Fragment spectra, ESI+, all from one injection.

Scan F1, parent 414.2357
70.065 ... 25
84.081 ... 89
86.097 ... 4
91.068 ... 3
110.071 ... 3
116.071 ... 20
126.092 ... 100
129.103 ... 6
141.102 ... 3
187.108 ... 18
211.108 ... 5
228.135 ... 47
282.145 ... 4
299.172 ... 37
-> C18H32N5O6+; most likely C18H31N5O6 as [M+H]+. No structure assigned. Likely class: Polypeptides. RT 3.0 min.
Peak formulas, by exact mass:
- 70.065 C4H8N+
- 84.081 C5H10N+
- 116.071 C5H10NO2+
- 126.092 C7H12NO+
- 129.103 C6H13N2O+
- 187.108 C8H15N2O3+
- 211.108 C10H15N2O3+
- 228.135 C10H18N3O3+
- 299.172 C13H23N4O4+

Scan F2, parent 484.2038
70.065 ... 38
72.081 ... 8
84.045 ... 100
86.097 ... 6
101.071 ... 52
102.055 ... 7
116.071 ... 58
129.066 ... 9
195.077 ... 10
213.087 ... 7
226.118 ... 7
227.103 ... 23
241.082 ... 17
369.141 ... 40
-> C20H30N5O9+; most likely C20H29N5O9 as [M+H]+. No structure assigned. RT 2.9 min.
Peak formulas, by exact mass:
- 70.065 C4H8N+
- 72.081 C4H10N+
- 84.045 C4H6NO+
- 86.097 C5H12N+
- 101.071 C4H9N2O+
- 102.055 C4H8NO2+
- 116.071 C5H10NO2+
- 129.066 C5H9N2O2+
- 195.077 C9H11N2O3+
- 213.087 C9H13N2O4+
- 226.118 C10H16N3O3+
- 227.103 C10H15N2O4+
- 241.082 C10H13N2O5+
- 369.141 C15H21N4O7+
Candidates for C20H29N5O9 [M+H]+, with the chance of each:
- 0.12 NC(=O)CCC(NC(=O)C(CCC(=O)O)NC(=O)C1CCC(=O)N1)C(=O)N1CCCC1C(=O)O (in silico)
- 0.88 something else

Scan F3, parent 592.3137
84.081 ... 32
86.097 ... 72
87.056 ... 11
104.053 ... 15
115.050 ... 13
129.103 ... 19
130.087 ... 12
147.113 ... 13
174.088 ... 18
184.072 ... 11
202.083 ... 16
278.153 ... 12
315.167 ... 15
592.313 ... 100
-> C24H46N7O8S+; most likely C24H45N7O8S as [M+H]+. No structure assigned. Likely class: Polypeptides. RT 3.0 min.
Peak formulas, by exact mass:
- 84.081 C5H10N+
- 86.097 C5H12N+
- 87.056 C3H7N2O+
- 104.053 C4H10NS+
- 115.050 C4H7N2O2+
- 129.103 C6H13N2O+
- 130.087 C6H12NO2+
- 147.113 C6H15N2O2+
- 174.088 C6H12N3O3+
- 184.072 C7H10N3O3+
- 202.083 C7H12N3O4+
- 315.167 C13H23N4O5+
- 592.313 C24H46N7O8S+ precursor
Candidates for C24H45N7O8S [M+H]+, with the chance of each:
- 0.44 CCC(C)C(NC(=O)C(CO)NC(=O)C(N)CC(N)=O)C(=O)NC(CCSC)C(=O)NC(CCCCN)C(=O)O
- 0.56 something else

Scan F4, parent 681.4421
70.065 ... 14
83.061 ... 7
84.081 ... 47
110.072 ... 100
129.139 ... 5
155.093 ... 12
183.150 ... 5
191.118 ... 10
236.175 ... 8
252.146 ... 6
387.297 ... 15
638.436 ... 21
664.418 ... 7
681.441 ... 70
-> C31H57N10O7+; most likely C31H56N10O7 as [M+H]+. No structure assigned. Likely class: Carboxylic acids and derivatives. RT 3.0 min.
Peak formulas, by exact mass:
- 70.065 C4H8N+
- 83.061 C4H7N2+
- 84.081 C5H10N+
- 110.072 C5H8N3+
- 129.139 C7H17N2+
- 155.093 C6H11N4O+
- 183.150 C10H19N2O+
- 191.118 C11H15N2O+
- 252.146 C11H18N5O2+
- 638.436 C30H56N9O6+
- 664.418 C31H54N9O7+
- 681.441 C31H57N10O7+ precursor

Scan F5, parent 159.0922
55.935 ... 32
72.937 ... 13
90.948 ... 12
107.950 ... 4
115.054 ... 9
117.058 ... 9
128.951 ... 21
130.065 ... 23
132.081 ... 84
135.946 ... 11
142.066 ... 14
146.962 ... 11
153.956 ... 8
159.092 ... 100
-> The ion is C10H11N2+. RT 2.9 min.
Peak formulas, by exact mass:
- 115.054 C9H7+
- 117.058 C8H7N+•
- 130.065 C9H8N+
- 132.081 C9H10N+
- 142.066 C10H8N+
- 159.092 C10H11N2+ precursor

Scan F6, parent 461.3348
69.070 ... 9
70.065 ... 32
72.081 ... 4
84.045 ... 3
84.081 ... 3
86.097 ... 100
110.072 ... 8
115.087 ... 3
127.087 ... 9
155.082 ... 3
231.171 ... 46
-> The ion is C22H45N4O6+. RT 3.0 min.
Peak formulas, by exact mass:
- 69.070 C5H9+
- 70.065 C4H8N+
- 86.097 C5H12N+
- 110.072 C5H8N3+
- 127.087 C6H11N2O+
- 231.171 C11H23N2O3+
Candidates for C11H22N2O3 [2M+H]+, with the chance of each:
- 0.30 H-Ile-Val-OH, CCC(C)C(N)C(=O)NC(C(=O)O)C(C)C
- 0.12 Leucylvaline, CC(C)CC(N)C(=O)NC(C(=O)O)C(C)C
- 0.58 something else

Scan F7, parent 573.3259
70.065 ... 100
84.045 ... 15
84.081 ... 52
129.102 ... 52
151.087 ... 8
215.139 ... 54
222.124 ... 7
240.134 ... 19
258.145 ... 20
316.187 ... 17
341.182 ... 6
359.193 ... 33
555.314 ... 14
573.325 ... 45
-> C25H45N6O9+; most likely C25H44N6O9 as [M+H]+. No structure assigned. RT 3.0 min.
Peak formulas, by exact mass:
- 70.065 C4H8N+
- 84.045 C4H6NO+
- 84.081 C5H10N+
- 129.102 C6H13N2O+
- 151.087 C8H11N2O+
- 215.139 C10H19N2O3+
- 222.124 C11H16N3O2+
- 240.134 C11H18N3O3+
- 258.145 C11H20N3O4+
- 316.187 C14H26N3O5+
- 359.193 C15H27N4O6+
- 555.314 C25H43N6O8+
- 573.325 C25H45N6O9+ precursor
Candidates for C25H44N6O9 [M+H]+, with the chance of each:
- 0.15 CC(C)C(NC(=O)C1CCCN1C(=O)C(NC(=O)C(CCCCN)NC(=O)C(N)CCC(=O)O)C(C)O)C(=O)O (in silico)
- 0.85 something else

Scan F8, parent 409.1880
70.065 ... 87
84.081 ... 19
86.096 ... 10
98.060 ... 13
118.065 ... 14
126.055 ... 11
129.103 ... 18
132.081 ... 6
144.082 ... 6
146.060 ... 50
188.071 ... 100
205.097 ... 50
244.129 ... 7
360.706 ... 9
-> [2M+H]+ of C11H12N2O2. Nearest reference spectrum Tryptophan, NC(Cc1c[nH]c2ccccc12)C(=O)O; the fit is partial, so an isomer is as likely. RT 2.9 min.
Peak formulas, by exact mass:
- 118.065 C8H8N+
- 132.081 C9H10N+
- 144.082 C10H10N+
- 146.060 C9H8NO+
- 188.071 C11H10NO2+
- 205.097 C11H13N2O2+

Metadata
Source: Homo sapiens
Mass spectrometer: Q Exactive
Sample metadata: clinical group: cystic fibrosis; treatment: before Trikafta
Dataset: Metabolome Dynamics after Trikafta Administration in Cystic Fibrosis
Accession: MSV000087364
